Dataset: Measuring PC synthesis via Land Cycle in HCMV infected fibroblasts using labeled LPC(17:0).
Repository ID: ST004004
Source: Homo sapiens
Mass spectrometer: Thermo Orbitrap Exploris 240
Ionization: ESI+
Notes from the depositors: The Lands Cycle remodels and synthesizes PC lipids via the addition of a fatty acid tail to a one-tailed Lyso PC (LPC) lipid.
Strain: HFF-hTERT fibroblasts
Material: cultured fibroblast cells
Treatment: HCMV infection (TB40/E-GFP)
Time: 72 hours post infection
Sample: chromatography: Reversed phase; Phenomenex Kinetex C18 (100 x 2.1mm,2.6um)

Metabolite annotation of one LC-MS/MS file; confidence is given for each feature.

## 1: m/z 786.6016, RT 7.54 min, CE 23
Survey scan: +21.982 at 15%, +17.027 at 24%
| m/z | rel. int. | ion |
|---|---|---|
| 184.0732 | 100 | C5H15NO4P+ |
| 603.5258 | 3 |  |
| 604.5317 | 3 |  |
| 727.5174 | 5 |  |
| 728.5239 | 5 | C40H75NO8P+ (C4H10 lost) |
| 786.5973 | 29 | C44H85NO8P+ (precursor) |
ID: Ion formula C44H85NO8P+; adduct and structure open. Confidence 1.00.

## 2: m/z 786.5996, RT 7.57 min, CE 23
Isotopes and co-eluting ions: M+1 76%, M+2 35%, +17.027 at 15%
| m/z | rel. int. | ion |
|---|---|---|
| 184.0732 | 100 | C5H15NO4P+ |
ID: Fragments are those of a phosphatidylcholine. Mass fits PC 36:2, C44H84NO8P, as [M+H]+. Sum composition; the individual chains are not resolved.

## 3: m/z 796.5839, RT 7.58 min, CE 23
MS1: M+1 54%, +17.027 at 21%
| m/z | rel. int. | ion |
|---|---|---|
| 184.0733 | 100 | C5H15NO4P+ |
| 796.5831 | 23 | C45H83NO8P+ (precursor) |
ID: Ion formula C45H83NO8P+; adduct and structure open. Confidence 0.99.

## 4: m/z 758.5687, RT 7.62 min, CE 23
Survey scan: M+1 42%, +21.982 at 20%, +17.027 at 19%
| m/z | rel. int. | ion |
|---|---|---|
| 184.0731 | 100 | C5H15NO4P+ |
| 617.5403 | 6 |  |
| 758.5685 | 20 | C42H81NO8P+ (precursor) |
ID: Likely formula C42H80NO8P ([M+H]+, ion C42H81NO8P+). Confidence 0.98.

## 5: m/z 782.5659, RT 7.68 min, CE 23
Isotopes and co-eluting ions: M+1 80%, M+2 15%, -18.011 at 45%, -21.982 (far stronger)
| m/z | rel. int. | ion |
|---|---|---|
| 86.0964 | 6 | C5H12N+ |
| 146.9818 | 14 | C2H5NaO4P+ |
| 184.0733 | 20 |  |
| 185.0768 | 3 |  |
| 577.5186 | 8 | C37H69O4+ |
| 599.5002 | 38 | C37H68NaO4+ (C5H14NO4P lost) |
| 641.5491 | 16 | C40H74NaO4+ (C2H8NO4P lost) |
| 723.4924 | 63 | C39H73NaO8P+ (C3H9N lost) |
| 782.5659 | 100 | C42H82NNaO8P+ (precursor) |
ID: Ion formula C42H82NNaO8P+; adduct and structure open. Class: Glycerophospholipids. Confidence 0.97.

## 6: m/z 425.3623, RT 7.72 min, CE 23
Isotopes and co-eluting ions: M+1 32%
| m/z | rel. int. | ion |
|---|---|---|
| 57.0699 | 5 | C4H9+ |
| 71.0855 | 3 | C5H11+ |
| 81.0699 | 7 | C6H9+ |
| 95.0855 | 4 | C7H11+ |
| 99.0804 | 2 | C6H11O+ |
| 109.1011 | 2 | C8H13+ |
| 127.1117 | 5 | C8H15O+ |
| 155.1430 | 10 | C10H19O+ |
| 183.1742 | 3 | C12H23O+ |
| 425.3621 | 100 | C26H49O4+ (precursor) |
ID: Ion formula C26H49O4+; adduct and structure open. Confidence 1.00.

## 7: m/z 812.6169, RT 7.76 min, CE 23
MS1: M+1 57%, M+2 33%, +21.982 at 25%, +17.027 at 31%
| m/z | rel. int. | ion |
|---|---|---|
| 184.0732 | 100 | C5H15NO4P+ |
| 753.4799 | 13 |  |
| 812.6270 | 21 |  |
ID: phosphatidylcholine; PC 38:3; C46H86NO8P; [M+H]+.

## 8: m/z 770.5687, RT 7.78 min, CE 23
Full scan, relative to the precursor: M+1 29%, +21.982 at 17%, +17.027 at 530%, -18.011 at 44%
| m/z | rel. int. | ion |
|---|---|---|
| 184.0733 | 33 | C5H15NO4P+ |
| 587.5016 | 4 | C38H67O4+ (C5H14NO4P lost) |
| 629.5493 | 100 | C41H73O4+ (C2H8NO4P lost) |
| 711.4858 | 6 |  |
| 770.5689 | 8 | C43H81NO8P+ (precursor) |
ID: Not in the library, but it fragments like PC 37:4 offset by -26.0157 = -C2H2. (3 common, 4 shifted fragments) That gives C43H80NO8P ([M+H]+). Likely change: C2H2 fewer. The formula is firmer than the structure.

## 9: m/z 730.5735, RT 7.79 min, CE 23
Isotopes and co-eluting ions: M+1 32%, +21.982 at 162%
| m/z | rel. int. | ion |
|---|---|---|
| 184.0732 | 100 | C5H15NO4P+ |
| 339.2894 | 5 | C21H39O3+ |
| 730.5768 | 19 | C41H81NO7P+ (precursor) |
ID: Ion formula C41H81NO7P+; adduct and structure open. Confidence 0.91.

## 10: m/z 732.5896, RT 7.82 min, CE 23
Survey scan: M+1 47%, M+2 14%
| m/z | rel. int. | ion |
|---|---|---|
| 184.0733 | 100 | C5H15NO4P+ |
| 591.5341 | 13 | C38H71O4+ (C3H12NO3P lost) |
| 732.5923 | 17 | C41H83NO7P+ (precursor) |
ID: Lipid PC O-33:1 (C41H82NO7P, [M+H]+); chains and positions are not fixed. Confidence 0.99.

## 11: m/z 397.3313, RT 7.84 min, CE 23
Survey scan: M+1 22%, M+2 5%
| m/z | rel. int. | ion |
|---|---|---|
| 57.0699 | 8 | C4H9+ |
| 71.0855 | 3 | C5H11+ |
| 81.0698 | 9 | C6H9+ |
| 95.0855 | 3 | C7H11+ |
| 99.0804 | 2 | C6H11O+ |
| 109.1011 | 2 | C8H13+ |
| 127.1116 | 13 | C8H15O+ |
| 137.1324 | 2 | C10H17+ |
| 155.1430 | 11 | C10H19O+ |
| 397.3305 | 100 | C24H45O4+ (precursor) |
ID: Ion formula C24H45O4+; adduct and structure open. Possibly formed in the source. Confidence 0.99.

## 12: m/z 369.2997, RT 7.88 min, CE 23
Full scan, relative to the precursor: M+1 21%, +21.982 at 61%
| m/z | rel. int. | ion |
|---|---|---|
| 57.0699 | 13 | C4H9+ |
| 67.0542 | 1 |  |
| 71.0855 | 1 | C5H11+ |
| 81.0699 | 7 | C6H9+ |
| 99.0804 | 4 | C6H11O+ |
| 109.1011 | 3 | C8H13+ |
| 127.1117 | 26 | C8H15O+ |
| 155.1431 | 1 | C10H19O+ |
| 225.1850 | 1 | C14H25O2+ (C8H16O2 lost) |
| 369.2997 | 100 | C22H41O4+ (precursor) |
ID: Ion formula C22H41O4+; adduct and structure open. Confidence 1.00.

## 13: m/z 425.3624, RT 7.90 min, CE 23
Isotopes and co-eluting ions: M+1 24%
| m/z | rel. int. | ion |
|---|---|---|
| 57.0699 | 4 | C4H9+ |
| 71.0855 | 3 | C5H11+ |
| 81.0699 | 7 | C6H9+ |
| 95.0856 | 3 | C7H11+ |
| 99.0804 | 2 | C6H11O+ |
| 109.1011 | 2 | C8H13+ |
| 127.1117 | 6 | C8H15O+ |
| 155.1431 | 8 | C10H19O+ |
| 183.1742 | 4 | C12H23O+ |
| 425.3622 | 100 | C26H49O4+ (precursor) |
ID: Ion formula C26H49O4+; adduct and structure open. Possibly formed in the source. Confidence 1.00.

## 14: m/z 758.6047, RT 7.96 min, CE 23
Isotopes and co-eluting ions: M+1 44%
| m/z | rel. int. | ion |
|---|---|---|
| 184.0731 | 100 | C5H15NO4P+ |
| 299.0615 | 5 |  |
| 617.5489 | 5 | C40H73O4+ (C3H12NO3P lost) |
| 758.6105 | 11 | C43H85NO7P+ (precursor) |
ID: Ion formula C43H85NO7P+; adduct and structure open. Confidence 0.94.

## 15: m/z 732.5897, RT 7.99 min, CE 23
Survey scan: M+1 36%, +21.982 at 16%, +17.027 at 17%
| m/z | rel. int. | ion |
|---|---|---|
| 184.0732 | 100 | C5H15NO4P+ |
| 591.5330 | 6 | C38H71O4+ (C3H12NO3P lost) |
| 732.5953 | 14 | C41H83NO7P+ (precursor) |
ID: Lipid PC O-33:1 (C41H82NO7P, [M+H]+); chains and positions are not fixed. Confidence 0.99.

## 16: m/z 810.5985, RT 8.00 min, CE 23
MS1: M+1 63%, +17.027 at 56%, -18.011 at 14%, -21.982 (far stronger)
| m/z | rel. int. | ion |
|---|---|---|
| 86.0964 | 7 | C5H12N+ |
| 146.9817 | 12 | C2H5NaO4P+ |
| 184.0732 | 45 |  |
| 605.5497 | 7 |  |
| 627.5311 | 35 | C39H72NaO4+ (C5H14NO4P lost) |
| 751.5227 | 64 | C41H77NaO8P+ (C3H9N lost) |
| 810.5999 | 100 | C44H86NNaO8P+ (precursor) |
ID: Ion formula C44H86NNaO8P+; adduct and structure open. Confidence 0.95.

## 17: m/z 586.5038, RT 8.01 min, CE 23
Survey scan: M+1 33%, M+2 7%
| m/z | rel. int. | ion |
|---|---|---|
| 89.0599 | 25 |  |
| 116.1412 | 19 |  |
| 133.0859 | 23 |  |
| 202.0894 | 34 |  |
| 228.9700 | 19 |  |
| 397.3304 | 100 | C24H45O4+ (C10H23NO2 lost) |
| 425.3624 | 88 | C26H49O4+ (C8H19NO2 lost) |
ID: Tentative composition C34H68NO6+.

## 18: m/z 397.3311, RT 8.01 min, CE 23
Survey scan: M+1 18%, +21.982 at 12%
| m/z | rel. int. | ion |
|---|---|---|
| 57.0699 | 8 | C4H9+ |
| 71.0855 | 4 | C5H11+ |
| 81.0698 | 8 | C6H9+ |
| 85.1012 | 2 | C6H13+ |
| 95.0855 | 2 | C7H11+ |
| 99.0804 | 2 | C6H11O+ |
| 109.1012 | 2 | C8H13+ |
| 127.1117 | 12 | C8H15O+ |
| 155.1430 | 10 | C10H19O+ |
| 397.3308 | 100 | C24H45O4+ (precursor) |
ID: Ion formula C24H45O4+; adduct and structure open. Possibly formed in the source. Confidence 0.99.

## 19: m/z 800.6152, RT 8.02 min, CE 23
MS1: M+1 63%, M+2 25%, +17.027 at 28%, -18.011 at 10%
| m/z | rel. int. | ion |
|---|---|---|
| 184.0732 | 100 | C5H15NO4P+ |
| 800.6151 | 25 | C45H87NO8P+ (precursor) |
ID: Likely formula C45H86NO8P ([M+H]+, ion C45H87NO8P+). Confidence 0.92.

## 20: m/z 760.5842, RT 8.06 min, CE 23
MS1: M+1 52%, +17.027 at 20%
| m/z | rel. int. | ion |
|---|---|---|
| 184.0733 | 100 | C5H15NO4P+ |
| 760.5853 | 23 | C42H83NO8P+ (precursor) |
ID: Likely formula C42H82NO8P ([M+H]+, ion C42H83NO8P+). Class: Glycerophospholipids. Confidence 0.96.

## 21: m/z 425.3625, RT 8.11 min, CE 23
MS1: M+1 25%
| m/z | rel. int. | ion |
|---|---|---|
| 57.0699 | 4 | C4H9+ |
| 71.0855 | 3 | C5H11+ |
| 81.0699 | 8 | C6H9+ |
| 95.0855 | 3 | C7H11+ |
| 99.0803 | 2 | C6H11O+ |
| 109.1013 | 2 | C8H13+ |
| 127.1117 | 5 | C8H15O+ |
| 155.1431 | 8 | C10H19O+ |
| 183.1740 | 3 | C12H23O+ |
| 425.3622 | 100 | C26H49O4+ (precursor) |
ID: Ion formula C26H49O4+; adduct and structure open. Possibly formed in the source. Confidence 1.00.

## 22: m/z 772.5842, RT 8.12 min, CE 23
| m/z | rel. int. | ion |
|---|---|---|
| 184.0733 | 100 | C5H15NO4P+ |
| 631.5651 | 10 | C41H75O4+ (C2H8NO4P lost) |
ID: Ion formula C43H83NO8P+; adduct and structure open. Class: Glycerophospholipids. Confidence 1.00.

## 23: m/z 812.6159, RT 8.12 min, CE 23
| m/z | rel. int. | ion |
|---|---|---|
| 184.0732 | 100 | C5H15NO4P+ |
| 185.0770 | 5 |  |
| 753.5333 | 6 |  |
| 812.6108 | 21 | C46H87NO8P+ (precursor) |
ID: Likely formula C46H86NO8P ([M+H]+, ion C46H87NO8P+). Class: Glycerophospholipids. Confidence 0.95.

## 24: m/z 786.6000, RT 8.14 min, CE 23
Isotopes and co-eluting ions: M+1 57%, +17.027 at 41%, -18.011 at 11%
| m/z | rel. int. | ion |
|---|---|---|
| 184.0732 | 100 | C5H15NO4P+ |
| 786.6022 | 20 | C44H85NO8P+ (precursor) |
ID: Ion formula C44H85NO8P+; adduct and structure open. Confidence 0.96.

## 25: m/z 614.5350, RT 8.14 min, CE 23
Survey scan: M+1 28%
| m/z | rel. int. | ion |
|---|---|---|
| 202.0894 | 45 |  |
| 228.9670 | 47 |  |
| 264.2687 | 22 | C18H34N+ |
| 286.3498 | 23 |  |
| 357.0685 | 33 |  |
| 397.3311 | 47 | C24H45O4+ |
| 415.2534 | 24 |  |
| 425.3618 | 100 | C26H49O4+ (C10H23NO2 lost) |
| 453.3934 | 65 | C28H53O4+ (C8H19NO2 lost) |
ID: Ion formula C36H72NO6+; adduct and structure open. Confidence 1.00.

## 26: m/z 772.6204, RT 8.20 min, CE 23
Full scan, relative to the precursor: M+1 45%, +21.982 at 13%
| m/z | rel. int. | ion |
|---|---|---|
| 184.0731 | 100 | C5H15NO4P+ |
| 772.6243 | 14 | C44H87NO7P+ (precursor) |
ID: Lipid PC O-36:2 (C44H86NO7P, [M+H]+); chains and positions are not fixed. Confidence 0.99.

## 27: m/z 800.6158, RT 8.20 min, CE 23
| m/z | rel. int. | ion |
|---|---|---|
| 184.0731 | 100 | C5H15NO4P+ |
| 185.0768 | 7 |  |
| 800.6134 | 10 | C45H87NO8P+ (precursor) |
ID: Likely formula C45H86NO8P ([M+H]+, ion C45H87NO8P+). Class: Glycerophospholipids. Confidence 0.97.

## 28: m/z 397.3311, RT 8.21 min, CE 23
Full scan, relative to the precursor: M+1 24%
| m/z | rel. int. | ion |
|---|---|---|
| 57.0699 | 8 | C4H9+ |
| 71.0855 | 2 | C5H11+ |
| 81.0699 | 9 | C6H9+ |
| 85.1013 | 2 | C6H13+ |
| 95.0856 | 3 | C7H11+ |
| 99.0805 | 2 | C6H11O+ |
| 109.1012 | 2 | C8H13+ |
| 127.1118 | 13 | C8H15O+ |
| 155.1431 | 10 | C10H19O+ |
| 397.3312 | 100 | C24H45O4+ (precursor) |
ID: Ion formula C24H45O4+; adduct and structure open. Confidence 0.99.

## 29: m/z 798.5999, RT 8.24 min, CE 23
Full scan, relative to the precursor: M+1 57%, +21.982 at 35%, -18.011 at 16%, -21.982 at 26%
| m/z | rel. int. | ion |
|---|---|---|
| 184.0733 | 33 | C5H15NO4P+ |
| 657.5807 | 100 | C43H77O4+ (C2H8NO4P lost) |
| 658.5839 | 3 |  |
| 739.5135 | 3 |  |
| 798.6061 | 4 | C45H85NO8P+ (precursor) |
ID: Ion formula C45H85NO8P+; adduct and structure open. Confidence 0.99.

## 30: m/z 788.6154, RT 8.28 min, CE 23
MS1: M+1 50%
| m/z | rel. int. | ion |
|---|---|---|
| 184.0732 | 100 | C5H15NO4P+ |
| 788.6135 | 23 | C44H87NO8P+ (precursor) |
ID: Lipid PC 36:1 (C44H86NO8P, [M+H]+); chains and positions are not fixed. Confidence 0.95.

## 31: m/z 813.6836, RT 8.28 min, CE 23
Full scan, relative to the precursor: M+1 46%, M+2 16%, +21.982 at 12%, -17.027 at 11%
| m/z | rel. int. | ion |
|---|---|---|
| 184.0732 | 100 | C5H15NO4P+ |
ID: Lipid SM 42:2;O2 (C47H93N2O6P, [M+H]+); chains and positions are not fixed. Confidence 0.91.

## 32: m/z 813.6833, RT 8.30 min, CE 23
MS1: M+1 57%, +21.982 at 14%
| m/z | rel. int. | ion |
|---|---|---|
| 184.0731 | 100 | C5H15NO4P+ |
| 185.0769 | 7 |  |
ID: Likely formula C47H93N2O6P ([M+H]+, ion C47H94N2O6P+). Class: Sphingolipids. Confidence 0.97.

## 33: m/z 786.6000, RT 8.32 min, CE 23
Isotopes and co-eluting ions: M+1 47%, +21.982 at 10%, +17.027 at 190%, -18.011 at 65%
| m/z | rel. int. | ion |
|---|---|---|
| 184.0731 | 100 | C5H15NO4P+ |
| 606.6176 | 7 | C40H80NO2+ (C4H5O6P lost) |
| 624.6280 | 4 |  |
| 645.5805 | 6 | C42H77O4+ (C2H8NO4P lost) |
| 786.5955 | 19 | C44H85NO8P+ (precursor) |
ID: Ion formula C44H85NO8P+; adduct and structure open. Confidence 0.96.

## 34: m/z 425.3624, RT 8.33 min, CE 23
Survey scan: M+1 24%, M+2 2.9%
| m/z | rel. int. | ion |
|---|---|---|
| 57.0699 | 4 | C4H9+ |
| 71.0855 | 3 | C5H11+ |
| 81.0699 | 8 | C6H9+ |
| 85.1012 | 2 | C6H13+ |
| 95.0855 | 4 | C7H11+ |
| 99.0803 | 2 | C6H11O+ |
| 127.1117 | 4 | C8H15O+ |
| 155.1430 | 11 | C10H19O+ |
| 183.1743 | 3 | C12H23O+ |
| 425.3621 | 100 | C26H49O4+ (precursor) |
ID: Ion formula C26H49O4+; adduct and structure open. Possibly formed in the source. Confidence 1.00.

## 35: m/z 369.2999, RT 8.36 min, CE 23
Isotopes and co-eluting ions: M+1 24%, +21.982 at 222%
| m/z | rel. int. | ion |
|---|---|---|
| 57.0699 | 13 | C4H9+ |
| 67.0543 | 1 | C5H7+ |
| 71.0855 | 1 |  |
| 81.0699 | 6 | C6H9+ |
| 99.0805 | 4 | C6H11O+ |
| 109.1011 | 4 | C8H13+ |
| 127.1117 | 25 | C8H15O+ |
| 155.1431 | 1 |  |
| 225.1844 | 1 | C14H25O2+ (C8H16O2 lost) |
| 369.2998 | 100 | C22H41O4+ (precursor) |
ID: Ion formula C22H41O4+; adduct and structure open. Possibly formed in the source. Confidence 1.00.

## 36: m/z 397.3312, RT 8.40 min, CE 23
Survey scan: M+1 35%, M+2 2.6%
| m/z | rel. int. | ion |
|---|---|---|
| 57.0699 | 7 | C4H9+ |
| 71.0855 | 3 | C5H11+ |
| 81.0699 | 9 | C6H9+ |
| 95.0855 | 3 | C7H11+ |
| 99.0803 | 2 | C6H11O+ |
| 109.1011 | 2 | C8H13+ |
| 127.1117 | 11 | C8H15O+ |
| 137.1323 | 1 | C10H17+ |
| 155.1430 | 9 | C10H19O+ |
| 397.3308 | 100 | C24H45O4+ (precursor) |
ID: Ion formula C24H45O4+; adduct and structure open. Possibly formed in the source. Confidence 0.99.

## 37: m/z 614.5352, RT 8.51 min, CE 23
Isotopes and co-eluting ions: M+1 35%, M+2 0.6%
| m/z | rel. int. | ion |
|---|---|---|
| 133.0860 | 16 |  |
| 134.9508 | 13 |  |
| 228.9599 | 20 |  |
| 228.9716 | 17 |  |
| 313.2755 | 14 | C22H35N+• |
| 369.2997 | 19 | C22H41O4+ |
| 397.3313 | 66 | C24H45O4+ |
| 419.3201 | 14 |  |
| 425.3622 | 100 | C26H49O4+ (C10H23NO2 lost) |
| 453.3932 | 73 | C28H53O4+ (C8H19NO2 lost) |
ID: Tentative composition C36H72NO6+.

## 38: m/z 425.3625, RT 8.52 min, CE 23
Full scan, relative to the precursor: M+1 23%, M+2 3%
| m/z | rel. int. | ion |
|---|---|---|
| 57.0698 | 5 | C4H9+ |
| 71.0855 | 3 | C5H11+ |
| 81.0698 | 8 | C6H9+ |
| 95.0855 | 4 | C7H11+ |
| 99.0804 | 3 | C6H11O+ |
| 109.1011 | 2 | C8H13+ |
| 127.1117 | 5 | C8H15O+ |
| 155.1430 | 10 | C10H19O+ |
| 183.1740 | 3 | C12H23O+ |
| 425.3622 | 100 | C26H49O4+ (precursor) |
ID: Ion formula C26H49O4+; adduct and structure open. Possibly formed in the source. Confidence 1.00.
